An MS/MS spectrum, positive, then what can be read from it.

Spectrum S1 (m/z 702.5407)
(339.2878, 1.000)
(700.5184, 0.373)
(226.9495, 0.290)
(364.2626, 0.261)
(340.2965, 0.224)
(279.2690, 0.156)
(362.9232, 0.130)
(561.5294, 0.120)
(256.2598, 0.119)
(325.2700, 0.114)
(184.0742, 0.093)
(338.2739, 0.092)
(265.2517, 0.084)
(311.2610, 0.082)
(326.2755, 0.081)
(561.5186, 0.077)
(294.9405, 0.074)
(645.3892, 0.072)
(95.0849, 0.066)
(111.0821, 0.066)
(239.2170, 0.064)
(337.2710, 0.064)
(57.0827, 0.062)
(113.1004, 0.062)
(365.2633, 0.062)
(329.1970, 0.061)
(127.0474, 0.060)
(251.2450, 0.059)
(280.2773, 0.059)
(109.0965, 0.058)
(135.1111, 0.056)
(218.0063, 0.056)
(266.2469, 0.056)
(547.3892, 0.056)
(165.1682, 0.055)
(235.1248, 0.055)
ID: Ion formula C39H77NO7P+; adduct and structure open. Likely class: Glycerophospholipids. Estimated probability 0.94. Observed at 551 s.

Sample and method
Study organism: Bryozoan and Tunicates
MS platform: maXis
Preparation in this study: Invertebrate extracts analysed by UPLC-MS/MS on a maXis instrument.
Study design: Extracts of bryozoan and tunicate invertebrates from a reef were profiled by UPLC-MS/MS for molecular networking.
Material: invertebrate extract (bryozoan or tunicate)
Method: UPLC-MS/MS, maXis
Dataset: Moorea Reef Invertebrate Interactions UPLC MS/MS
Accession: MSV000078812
